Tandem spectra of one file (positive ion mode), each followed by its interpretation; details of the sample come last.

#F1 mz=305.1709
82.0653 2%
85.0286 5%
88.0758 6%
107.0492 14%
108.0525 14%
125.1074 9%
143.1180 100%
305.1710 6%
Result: Best ion formula, uncertain: C13H25N2O6+. Estimated probability 0.64. Retention 31 s.
Assigned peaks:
85.0286 = C4H5O2+
88.0758 = C4H10NO+
107.0492 = C7H7O+
125.1074 = C7H13N2+
143.1180 = C7H15N2O+
305.1710 = C13H25N2O6+ (precursor)

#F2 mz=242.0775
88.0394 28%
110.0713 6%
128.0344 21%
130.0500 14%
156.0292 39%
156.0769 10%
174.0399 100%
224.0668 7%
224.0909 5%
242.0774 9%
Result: Likely formula C9H11N3O5 ([M+H]+, ion C9H12N3O5+). Class: Carboxylic acids and derivatives. Estimated probability 0.86. Retention 32 s.
Assigned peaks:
88.0394 = C3H6NO2+
110.0713 = C5H8N3+
128.0344 = C5H6NO3+
130.0500 = C5H8NO3+
156.0292 = C6H6NO4+ loss of C3H6N2O
156.0769 = C6H10N3O2+ loss of C3H2O3
174.0399 = C6H8NO5+ loss of C3H4N2
224.0668 = C9H10N3O4+ loss of H2O
242.0774 = C9H12N3O5+ (precursor)

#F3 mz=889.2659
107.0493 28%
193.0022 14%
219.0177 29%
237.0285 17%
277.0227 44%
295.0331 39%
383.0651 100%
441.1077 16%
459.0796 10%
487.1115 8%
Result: No annotation. Retention 92 s.

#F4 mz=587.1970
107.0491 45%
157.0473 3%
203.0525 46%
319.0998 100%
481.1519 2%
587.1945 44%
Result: Likely formula C24H36O15 ([M+Na]+, ion C24H36NaO15+). Class: Fatty Acyls. Estimated probability 0.97. Retention 95 s.
Assigned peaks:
107.0491 = C7H7O+
203.0525 = C6H12NaO6+
319.0998 = C11H20NaO9+
587.1945 = C24H36NaO15+ (precursor)
Structure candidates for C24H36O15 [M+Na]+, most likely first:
0.45 CC(C)(OC1OC(CO)C(O)C(O)C1O)C(O)C(=O)OCc1ccc(OC2OC(CO)C(O)C(O)C2O)cc1
0.03 CC(C)(O)C(OC1OC(CO)C(O)C(O)C1O)C(=O)OCc1ccc(OC2OC(CO)C(O)C(O)C2O)cc1 (in silico)
0.52 none of these

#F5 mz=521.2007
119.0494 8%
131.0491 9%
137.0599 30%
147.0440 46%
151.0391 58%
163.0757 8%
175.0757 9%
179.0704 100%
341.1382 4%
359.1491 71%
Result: Ion formula C26H33O11+; adduct and structure open. Estimated probability 0.98. Retention 121 s.
Assigned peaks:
119.0494 = C8H7O+
131.0491 = C9H7O+
137.0599 = C8H9O2+
147.0440 = C9H7O2+
151.0391 = C8H7O3+
163.0757 = C10H11O2+
175.0757 = C11H11O2+
179.0704 = C10H11O3+
341.1382 = C20H21O5+
359.1491 = C20H23O6+

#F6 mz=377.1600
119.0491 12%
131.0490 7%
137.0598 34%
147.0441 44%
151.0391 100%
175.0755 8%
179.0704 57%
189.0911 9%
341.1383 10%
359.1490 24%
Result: Ion formula C20H25O7+; adduct and structure open. Estimated probability 0.99. Retention 150 s.
Assigned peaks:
119.0491 = C8H7O+
131.0490 = C9H7O+
137.0598 = C8H9O2+
147.0441 = C9H7O2+
151.0391 = C8H7O3+
175.0755 = C11H11O2+
179.0704 = C10H11O3+
189.0911 = C12H13O2+
341.1383 = C20H21O5+ loss of 2 H2O
359.1490 = C20H23O6+ loss of H2O

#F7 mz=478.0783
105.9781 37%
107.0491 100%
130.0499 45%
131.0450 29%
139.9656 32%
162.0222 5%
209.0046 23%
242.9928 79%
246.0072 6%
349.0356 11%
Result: Likely formula C17H23N3O7S3 ([M+H]+, ion C17H24N3O7S3+). Class: Carboxylic acids and derivatives. Estimated probability 0.90. Retention 153 s.
Assigned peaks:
107.0491 = C7H7O+
130.0499 = C5H8NO3+
131.0450 = C4H7N2O3+
139.9656 = CH2NO5S+
162.0222 = C5H8NO3S+
209.0046 = C5H9N2O3S2+
246.0072 = C8H8NO6S+
349.0356 = C12H17N2O4S3+
Structure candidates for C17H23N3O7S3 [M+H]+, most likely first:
0.11 NC(CCC(=O)NC(CSSSCc1ccc(O)cc1)C(=O)NCC(=O)O)C(=O)O (in silico)
0.89 none of these

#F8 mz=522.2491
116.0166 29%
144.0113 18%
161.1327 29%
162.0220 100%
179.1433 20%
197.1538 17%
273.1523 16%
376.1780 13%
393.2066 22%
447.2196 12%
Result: Likely formula C22H39N3O9S ([M+H]+, ion C22H40N3O9S+). Class: Carboxylic acids and derivatives. Estimated probability 0.99. Retention 165 s.
Assigned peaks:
116.0166 = C4H6NOS+
144.0113 = C5H6NO2S+
161.1327 = C12H17+
162.0220 = C5H8NO3S+
179.1433 = C12H19O+
197.1538 = C12H21O2+
273.1523 = C14H25O3S+
376.1780 = C17H30NO6S+
393.2066 = C17H33N2O6S+
Structure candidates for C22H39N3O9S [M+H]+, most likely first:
0.17 NC(CCC(=O)NC(CSC(CCCCCCCCCO)CC(=O)O)C(=O)NCC(=O)O)C(=O)O (in silico)
0.83 none of these

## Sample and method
Sample origin: Cucumis melo
Mass spectrometer: Q Exactive
Study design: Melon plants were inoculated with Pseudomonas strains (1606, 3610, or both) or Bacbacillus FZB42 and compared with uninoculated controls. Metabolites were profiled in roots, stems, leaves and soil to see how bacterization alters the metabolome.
Sample: material: root; treatment: Pseudomonas 1606 and 3610 together
Study: bacterized plants
